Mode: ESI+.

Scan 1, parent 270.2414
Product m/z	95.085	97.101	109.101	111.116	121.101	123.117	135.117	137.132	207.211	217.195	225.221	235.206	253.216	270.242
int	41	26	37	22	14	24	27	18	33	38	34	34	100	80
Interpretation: Composition C16H32NO2+; not identified further. RT 9.8 min.
Fragment ions: 95.085 = C7H11+; 97.101 = C7H13+; 109.101 = C8H13+; 111.116 = C8H15+; 121.101 = C9H13+; 123.117 = C9H15+; 135.117 = C10H15+; 137.132 = C10H17+; 207.211 = C15H27+ (loss of CH5NO2); 217.195 = C16H25+ (loss of 2 H2O + NH3); 225.221 = C15H29O+ (loss of CH3NO); 235.206 = C16H27O+ (loss of H2O + NH3); 253.216 = C16H29O2+ (loss of NH3); 270.242 = precursor

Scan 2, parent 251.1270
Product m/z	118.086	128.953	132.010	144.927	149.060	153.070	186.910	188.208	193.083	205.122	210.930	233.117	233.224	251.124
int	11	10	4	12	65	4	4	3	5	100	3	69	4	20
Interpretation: Likely formula C14H18O4 ([M+H]+, ion C14H19O4+). Class: Organooxygen compounds. RT 3.5 min.
Structure candidates for C14H18O4 [M+H]+, most likely first: 5-(4-ethoxyphenyl)-3-methyl-5-oxopentanoic acid, CCOc1ccc(C(=O)CC(C)CC(=O)O)cc1 (22%); 6-(4-ethoxyphenyl)-6-oxohexanoic acid, CCOc1ccc(C(=O)CCCCC(=O)O)cc1 (17%); something else (61%)
Fragment ions: 149.060 = C9H9O2+; 153.070 = C12H9+ (loss of C2H10O4); 205.122 = C13H17O2+ (loss of CH2O2); 233.117 = C14H17O3+ (loss of H2O)

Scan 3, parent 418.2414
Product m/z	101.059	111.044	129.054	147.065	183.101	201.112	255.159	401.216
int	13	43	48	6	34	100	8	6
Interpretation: Tentative: (AA-BD)2 cylic (C20H32O8, [M+NH4]+), O=C1CCCCC(=O)OCCCCOC(=O)CCCCC(=O)OCCCCO1, or a close isomer. RT 7.0 min.
Fragment ions: 101.059 = C5H9O2+; 111.044 = C6H7O2+; 129.054 = C6H9O3+; 147.065 = C6H11O4+; 183.101 = C10H15O3+; 201.112 = C10H17O4+; 255.159 = C14H23O4+; 401.216 = C20H33O8+ (loss of NH3)

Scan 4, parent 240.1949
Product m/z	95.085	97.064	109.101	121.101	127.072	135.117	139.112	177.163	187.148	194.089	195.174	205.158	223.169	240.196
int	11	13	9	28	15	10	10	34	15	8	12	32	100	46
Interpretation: Composition C14H26NO2+; not identified further. RT 6.9 min.
Fragment ions: 95.085 = C7H11+; 97.064 = C6H9O+; 109.101 = C8H13+; 121.101 = C9H13+; 135.117 = C10H15+; 139.112 = C9H15O+; 177.163 = C13H21+ (loss of CH5NO2); 187.148 = C14H19+ (loss of 2 H2O + NH3); 195.174 = C13H23O+ (loss of CH3NO); 205.158 = C14H21O+ (loss of H2O + NH3); 223.169 = C14H23O2+ (loss of NH3); 240.196 = precursor

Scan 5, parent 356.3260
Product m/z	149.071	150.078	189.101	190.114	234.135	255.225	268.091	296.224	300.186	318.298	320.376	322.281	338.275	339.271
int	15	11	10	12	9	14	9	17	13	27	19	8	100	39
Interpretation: Not annotated. RT 11.7 min.

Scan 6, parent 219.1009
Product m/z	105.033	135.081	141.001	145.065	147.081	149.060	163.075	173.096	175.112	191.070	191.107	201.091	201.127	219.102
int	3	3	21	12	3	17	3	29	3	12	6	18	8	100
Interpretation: Composition C13H15O3+; not identified further. RT 6.4 min.
Fragment ions: 105.033 = C7H5O+; 135.081 = C9H11O+ (loss of C4H4O2); 145.065 = C10H9O+ (loss of C3H6O2); 147.081 = C10H11O+ (loss of C3H4O2); 149.060 = C9H9O2+ (loss of C4H6O); 163.075 = C10H11O2+ (loss of C3H4O); 173.096 = C12H13O+ (loss of CH2O2); 175.112 = C12H15O+ (loss of CO2); 191.070 = C11H11O3+ (loss of C2H4); 191.107 = C12H15O2+ (loss of CO); 201.091 = C13H13O2+ (loss of H2O); 219.102 = precursor

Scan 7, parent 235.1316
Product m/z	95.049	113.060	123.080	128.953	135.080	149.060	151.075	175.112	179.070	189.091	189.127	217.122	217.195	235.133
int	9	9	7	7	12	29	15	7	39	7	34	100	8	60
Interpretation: Likely formula C14H18O3 ([M+H]+, ion C14H19O3+). RT 8.1 min.
Structure candidates for C14H18O3 [M+H]+, most likely first: CCOc1ccc(C2(C(=O)O)CC2(C)C)cc1 (6%); 3-(4-ethoxyphenyl)-4-methylpent-2-enoic acid, CCOc1ccc(C(=CC(=O)O)C(C)C)cc1 (4%); something else (90%)
Fragment ions: 95.049 = C6H7O+; 113.060 = C6H9O2+; 123.080 = C8H11O+; 135.080 = C9H11O+; 149.060 = C9H9O2+ (loss of C5H10O); 151.075 = C9H11O2+ (loss of C5H8O); 175.112 = C12H15O+ (loss of C2H4O2); 179.070 = C10H11O3+ (loss of C4H8); 189.091 = C12H13O2+ (loss of C2H6O); 189.127 = C13H17O+ (loss of CH2O2); 217.122 = C14H17O2+ (loss of H2O); 235.133 = precursor

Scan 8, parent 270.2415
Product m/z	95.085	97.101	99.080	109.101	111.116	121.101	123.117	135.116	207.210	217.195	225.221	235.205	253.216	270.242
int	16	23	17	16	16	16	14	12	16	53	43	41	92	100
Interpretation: Composition C16H32NO2+; not identified further. RT 10.7 min.
Fragment ions: 95.085 = C7H11+; 97.101 = C7H13+; 99.080 = C6H11O+; 109.101 = C8H13+; 111.116 = C8H15+; 121.101 = C9H13+; 123.117 = C9H15+; 135.116 = C10H15+; 207.210 = C15H27+ (loss of CH5NO2); 217.195 = C16H25+ (loss of 2 H2O + NH3); 225.221 = C15H29O+ (loss of CH3NO); 235.205 = C16H27O+ (loss of H2O + NH3); 253.216 = C16H29O2+ (loss of NH3); 270.242 = precursor

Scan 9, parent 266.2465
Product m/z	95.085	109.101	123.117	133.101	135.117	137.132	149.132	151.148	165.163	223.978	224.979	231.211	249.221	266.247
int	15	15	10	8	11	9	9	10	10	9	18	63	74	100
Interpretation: Composition C17H32NO+; not identified further. RT 11.2 min.
Fragment ions: 95.085 = C7H11+; 109.101 = C8H13+; 123.117 = C9H15+; 133.101 = C10H13+; 135.117 = C10H15+; 137.132 = C10H17+; 149.132 = C11H17+; 151.148 = C11H19+; 165.163 = C12H21+; 231.211 = C17H27+ (loss of H2O + NH3); 249.221 = C17H29O+ (loss of NH3); 266.247 = precursor

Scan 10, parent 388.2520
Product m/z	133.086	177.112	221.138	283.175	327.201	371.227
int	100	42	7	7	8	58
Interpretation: Octaethylene glycol, OCCOCCOCCOCCOCCOCCOCCOCCO; C16H34O9, [M+NH4]+. No standard was run. Class: Organooxygen compounds. RT 3.1 min.
Structure candidates for C16H34O9 [M+NH4]+, most likely first: Octaethylene glycol, OCCOCCOCCOCCOCCOCCOCCOCCO (92%); something else (8%)
Fragment ions: 133.086 = C6H13O3+; 177.112 = C8H17O4+; 283.175 = C12H27O7+; 327.201 = C14H31O8+ (loss of C2H7NO); 371.227 = C16H35O9+ (loss of NH3)

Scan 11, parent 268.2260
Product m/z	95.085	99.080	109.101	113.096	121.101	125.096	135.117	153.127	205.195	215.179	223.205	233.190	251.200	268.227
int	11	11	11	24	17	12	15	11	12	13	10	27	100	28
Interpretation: Composition C16H30NO2+; not identified further. RT 9.1 min.
Fragment ions: 95.085 = C7H11+; 99.080 = C6H11O+; 109.101 = C8H13+; 113.096 = C7H13O+; 121.101 = C9H13+; 125.096 = C8H13O+; 135.117 = C10H15+; 153.127 = C10H17O+; 205.195 = C15H25+ (loss of CH5NO2); 215.179 = C16H23+ (loss of 2 H2O + NH3); 223.205 = C15H27O+ (loss of CH3NO); 233.190 = C16H25O+ (loss of H2O + NH3); 251.200 = C16H27O2+ (loss of NH3); 268.227 = precursor

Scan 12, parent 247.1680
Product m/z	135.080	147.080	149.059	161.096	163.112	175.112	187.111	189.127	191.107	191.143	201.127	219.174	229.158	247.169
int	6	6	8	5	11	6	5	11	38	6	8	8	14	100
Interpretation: Likely formula C16H22O2 ([M+H]+, ion C16H23O2+). RT 10.4 min.
Fragment ions: 135.080 = C9H11O+; 147.080 = C10H11O+; 149.059 = C9H9O2+ (loss of C7H14); 161.096 = C11H13O+ (loss of C5H10O); 163.112 = C11H15O+ (loss of C5H8O); 175.112 = C12H15O+ (loss of C4H8O); 187.111 = C13H15O+ (loss of C3H8O); 189.127 = C13H17O+ (loss of C3H6O); 191.107 = C12H15O2+ (loss of C4H8); 191.143 = C13H19O+ (loss of C3H4O); 201.127 = C14H17O+ (loss of C2H6O); 219.174 = C15H23O+ (loss of CO); 229.158 = C16H21O+ (loss of H2O); 247.169 = precursor

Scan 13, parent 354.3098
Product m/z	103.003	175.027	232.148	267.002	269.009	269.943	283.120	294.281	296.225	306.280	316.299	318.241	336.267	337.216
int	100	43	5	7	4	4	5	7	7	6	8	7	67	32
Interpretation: Unassigned. RT 10.3 min.

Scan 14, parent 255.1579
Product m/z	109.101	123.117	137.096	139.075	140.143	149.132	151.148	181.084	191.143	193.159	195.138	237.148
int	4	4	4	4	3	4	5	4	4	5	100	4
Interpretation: Composition C14H23O4+; not identified further. RT 4.3 min.
Fragment ions: 139.075 = C8H11O2+; 151.148 = C11H19+; 191.143 = C13H19O+ (loss of CH2O2 + H2O); 193.159 = C13H21O+ (loss of CH2O3); 195.138 = C12H19O2+ (loss of C2H4O2)

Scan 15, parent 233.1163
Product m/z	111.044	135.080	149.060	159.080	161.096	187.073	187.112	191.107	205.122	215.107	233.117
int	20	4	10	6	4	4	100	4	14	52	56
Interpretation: Likely formula C14H16O3 ([M+H]+, ion C14H17O3+). RT 5.9 min.
Fragment ions: 111.044 = C6H7O2+; 149.060 = C9H9O2+ (loss of C5H8O); 159.080 = C11H11O+ (loss of C3H6O2); 187.112 = C13H15O+ (loss of CH2O2); 205.122 = C13H17O2+ (loss of CO); 215.107 = C14H15O2+ (loss of H2O); 233.117 = precursor

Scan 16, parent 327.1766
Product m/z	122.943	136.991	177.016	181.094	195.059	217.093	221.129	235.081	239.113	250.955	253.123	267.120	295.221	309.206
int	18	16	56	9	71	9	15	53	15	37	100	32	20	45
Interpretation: No confident match or formula. RT 5.7 min.

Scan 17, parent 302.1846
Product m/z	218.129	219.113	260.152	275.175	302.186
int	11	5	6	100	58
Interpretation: Likely formula C17H23N3O2 ([M+H]+, ion C17H24N3O2+). RT 7.4 min.
Fragment ions: 218.129 = C12H16N3O+ (loss of C5H8O); 219.113 = C12H15N2O2+ (loss of C5H9N); 275.175 = C16H23N2O2+ (loss of HCN); 302.186 = precursor

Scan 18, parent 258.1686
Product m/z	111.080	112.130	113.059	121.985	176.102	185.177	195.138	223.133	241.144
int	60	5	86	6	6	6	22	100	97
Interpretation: Composition C13H24NO4+; not identified further. RT 5.5 min.
Fragment ions: 111.080 = C7H11O+; 113.059 = C6H9O2+; 195.138 = C12H19O2+ (loss of CH5NO2); 223.133 = C13H19O3+ (loss of H2O + NH3); 241.144 = C13H21O4+ (loss of NH3)

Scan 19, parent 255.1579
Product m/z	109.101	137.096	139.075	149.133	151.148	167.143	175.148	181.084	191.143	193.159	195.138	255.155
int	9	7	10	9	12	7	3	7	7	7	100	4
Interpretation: Composition C14H23O4+; not identified further. RT 3.2 min.
Fragment ions: 109.101 = C8H13+; 137.096 = C9H13O+; 139.075 = C8H11O2+; 149.133 = C11H17+; 151.148 = C11H19+; 167.143 = C11H19O+ (loss of C3H4O3); 191.143 = C13H19O+ (loss of CH2O2 + H2O); 193.159 = C13H21O+ (loss of CH2O3); 195.138 = C12H19O2+ (loss of C2H4O2)

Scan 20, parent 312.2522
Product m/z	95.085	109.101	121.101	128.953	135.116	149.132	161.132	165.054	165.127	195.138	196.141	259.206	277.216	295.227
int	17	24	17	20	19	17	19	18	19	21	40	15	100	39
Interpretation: Composition C18H34NO3+; not identified further. RT 7.9 min.
Structure candidates for C18H30O3 [M+NH4]+, most likely first: 8-(5-hexylfuran-2-yl)octanoic acid, CCCCCCc1ccc(CCCCCCCC(=O)O)o1 (8%); something else (92%)
Fragment ions: 95.085 = C7H11+; 109.101 = C8H13+; 121.101 = C9H13+; 135.116 = C10H15+; 149.132 = C11H17+; 161.132 = C12H17+; 165.127 = C11H17O+; 195.138 = C12H19O2+; 259.206 = C18H27O+ (loss of 2 H2O + NH3); 277.216 = C18H29O2+ (loss of H2O + NH3); 295.227 = C18H31O3+ (loss of NH3)

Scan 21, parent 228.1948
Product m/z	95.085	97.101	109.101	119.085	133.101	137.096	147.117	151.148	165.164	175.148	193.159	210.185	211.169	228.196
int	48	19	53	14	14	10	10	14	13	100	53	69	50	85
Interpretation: Composition C13H26NO2+; not identified further. Class: Fatty Acyls. RT 5.9 min.
Fragment ions: 95.085 = C7H11+; 97.101 = C7H13+; 109.101 = C8H13+; 119.085 = C9H11+; 133.101 = C10H13+ (loss of C3H13NO2); 147.117 = C11H15+ (loss of C2H11NO2); 151.148 = C11H19+ (loss of C2H7NO2); 165.164 = C12H21+ (loss of CH5NO2); 175.148 = C13H19+ (loss of 2 H2O + NH3); 193.159 = C13H21O+ (loss of H2O + NH3); 210.185 = C13H24NO+ (loss of H2O); 211.169 = C13H23O2+ (loss of NH3); 228.196 = precursor

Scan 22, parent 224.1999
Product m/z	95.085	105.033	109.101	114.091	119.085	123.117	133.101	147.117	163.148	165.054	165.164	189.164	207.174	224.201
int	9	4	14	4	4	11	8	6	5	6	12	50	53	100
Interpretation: Composition C14H26NO+; not identified further. RT 6.7 min.
Fragment ions: 95.085 = C7H11+; 109.101 = C8H13+; 114.091 = C6H12NO+; 119.085 = C9H11+; 123.117 = C9H15+; 147.117 = C11H15+ (loss of C3H11NO); 163.148 = C12H19+ (loss of C2H7NO); 165.164 = C12H21+ (loss of C2H5NO); 189.164 = C14H21+ (loss of H2O + NH3); 207.174 = C14H23O+ (loss of NH3); 224.201 = precursor

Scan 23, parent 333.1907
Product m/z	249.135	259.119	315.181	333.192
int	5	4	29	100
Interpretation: Likely formula C17H24N4O3 ([M+H]+, ion C17H25N4O3+). RT 6.1 min.
Structure candidates for C17H24N4O3 [M+H]+, most likely first: CN(C)c1cc2c(cc1NC(=O)C(C)(C)C)n(C)c(=O)c(=O)n2C (13%); CC(C)c1cnc2c(c1NC(=O)C(C)(C)C)c(=O)n(C)c(=O)n2C (7%); CCCc1cnc2c(c1NC(=O)C(C)(C)C)c(=O)n(C)c(=O)n2C (5%); something else (75%)
Fragment ions: 249.135 = C12H17N4O2+ (loss of C5H8O); 259.119 = C13H15N4O2+ (loss of C4H10O); 315.181 = C17H23N4O2+ (loss of H2O); 333.192 = precursor

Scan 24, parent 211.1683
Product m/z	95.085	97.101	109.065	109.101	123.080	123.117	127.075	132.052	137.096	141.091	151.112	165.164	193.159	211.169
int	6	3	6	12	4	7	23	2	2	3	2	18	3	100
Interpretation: Likely formula C13H22O2 ([M+H]+, ion C13H23O2+). RT 11.5 min.
Structure candidates for C13H22O2 [M+H]+, most likely first: 2-heptyl-3,4-dimethyl-2H-furan-5-one, CCCCCCCC1OC(=O)C(C)=C1C (17%); 5-methyl-3-(5-methylheptyl)furan-2(5H)-one, CCC(C)CCCCC1=CC(C)OC1=O (4%); 3-nonylideneoxolan-2-one, CCCCCCCCC=C1CCOC1=O (3%); something else (76%)
Fragment ions: 95.085 = C7H11+; 97.101 = C7H13+; 109.065 = C7H9O+; 109.101 = C8H13+; 123.080 = C8H11O+ (loss of C5H12O); 123.117 = C9H15+ (loss of C4H8O2); 127.075 = C7H11O2+ (loss of C6H12); 137.096 = C9H13O+ (loss of C4H10O); 141.091 = C8H13O2+ (loss of C5H10); 151.112 = C10H15O+ (loss of C3H8O); 165.164 = C12H21+ (loss of CH2O2); 193.159 = C13H21O+ (loss of H2O); 211.169 = precursor

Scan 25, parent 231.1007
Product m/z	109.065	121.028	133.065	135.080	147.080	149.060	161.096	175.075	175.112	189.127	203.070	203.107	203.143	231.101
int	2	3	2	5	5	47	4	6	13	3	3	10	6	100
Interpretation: Composition C14H15O3+; not identified further. RT 7.5 min.
Fragment ions: 109.065 = C7H9O+; 121.028 = C7H5O2+; 133.065 = C9H9O+ (loss of C5H6O2); 135.080 = C9H11O+ (loss of C5H4O2); 147.080 = C10H11O+ (loss of C4H4O2); 149.060 = C9H9O2+ (loss of C5H6O); 161.096 = C11H13O+ (loss of C3H2O2); 175.075 = C11H11O2+ (loss of C3H4O); 175.112 = C12H15O+ (loss of C2O2); 203.070 = C12H11O3+ (loss of C2H4); 203.107 = C13H15O2+ (loss of CO); 231.101 = precursor

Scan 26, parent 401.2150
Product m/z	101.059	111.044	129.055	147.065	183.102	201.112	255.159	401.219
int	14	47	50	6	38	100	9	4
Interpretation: Composition C20H33O8+; not identified further. RT 7.1 min.
Fragment ions: 101.059 = C5H9O2+; 111.044 = C6H7O2+; 129.055 = C6H9O3+; 147.065 = C6H11O4+; 183.102 = C10H15O3+; 201.112 = C10H17O4+; 255.159 = C14H23O4+; 401.219 = precursor

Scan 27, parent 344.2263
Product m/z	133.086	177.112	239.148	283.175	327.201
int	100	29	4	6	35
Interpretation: heptaethylene glycol, OCCOCCOCCOCCOCCOCCOCCO; C14H30O8, [M+NH4]+. No standard was run. Class: Organooxygen compounds. RT 3.1 min.
Structure candidates for C14H30O8 [M+NH4]+, most likely first: heptaethylene glycol, OCCOCCOCCOCCOCCOCCOCCO (99%); something else (1%)
Fragment ions: 133.086 = C6H13O3+; 177.112 = C8H17O4+; 239.148 = C10H23O6+; 283.175 = C12H27O7+ (loss of C2H7NO); 327.201 = C14H31O8+ (loss of NH3)

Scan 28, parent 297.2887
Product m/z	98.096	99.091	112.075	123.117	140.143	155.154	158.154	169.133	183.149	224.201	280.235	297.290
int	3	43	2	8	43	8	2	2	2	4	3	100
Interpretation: Likely formula C18H36N2O ([M+H]+, ion C18H37N2O+). RT 9.4 min.
Structure candidates for C18H36N2O [M+H]+, most likely first: N-(2,2,6,6-tetramethylpiperidin-4-yl)nonanamide, CCCCCCCCC(=O)NC1CC(C)(C)NC(C)(C)C1 (16%); CC1(C)CC(OC2CC(C)(C)NC(C)(C)C2)CC(C)(C)N1 (14%); CC1(C)CCCC(C)(C)N1N1C(C)(C)CC(O)CC1(C)C (10%); something else (60%)
Fragment ions: 98.096 = C6H12N+; 99.091 = C5H11N2+; 123.117 = C9H15+; 140.143 = C9H18N+; 155.154 = C9H19N2+; 158.154 = C9H20NO+; 169.133 = C9H17N2O+; 183.149 = C10H19N2O+; 224.201 = C14H26NO+ (loss of C4H11N); 297.290 = precursor

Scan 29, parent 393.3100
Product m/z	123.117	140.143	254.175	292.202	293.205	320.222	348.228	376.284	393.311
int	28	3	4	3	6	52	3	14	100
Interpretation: Best formula C23H40N2O3 as [M+H]+; not identified further. RT 5.8 min.
Fragment ions: 123.117 = C9H15+; 140.143 = C9H18N+; 254.175 = C14H24NO3+; 320.222 = C19H30NO3+ (loss of C4H11N); 376.284 = C23H38NO3+ (loss of NH3); 393.311 = precursor

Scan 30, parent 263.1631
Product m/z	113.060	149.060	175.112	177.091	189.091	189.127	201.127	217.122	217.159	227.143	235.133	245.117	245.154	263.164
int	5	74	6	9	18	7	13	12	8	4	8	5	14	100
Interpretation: Likely formula C16H22O3 ([M+H]+, ion C16H23O3+). RT 6.8 min.
Fragment ions: 113.060 = C6H9O2+; 149.060 = C9H9O2+; 175.112 = C12H15O+ (loss of C4H8O2); 177.091 = C11H13O2+ (loss of C5H10O); 189.091 = C12H13O2+ (loss of C4H10O); 189.127 = C13H17O+ (loss of C3H6O2); 201.127 = C14H17O+ (loss of C2H6O2); 217.122 = C14H17O2+ (loss of C2H6O); 217.159 = C15H21O+ (loss of CH2O2); 227.143 = C16H19O+ (loss of 2 H2O); 235.133 = C14H19O3+ (loss of C2H4); 245.154 = C16H21O2+ (loss of H2O); 263.164 = precursor

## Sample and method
Organism or sample type: Homo sapiens
Instrument: LTQ Orbitrap Velos
Run details: method: lipidomics, positive mode; time: 18 hours; treatment: MERS-CoV delta16 mutant infection; material: Calu-3 2B4 cells
Title: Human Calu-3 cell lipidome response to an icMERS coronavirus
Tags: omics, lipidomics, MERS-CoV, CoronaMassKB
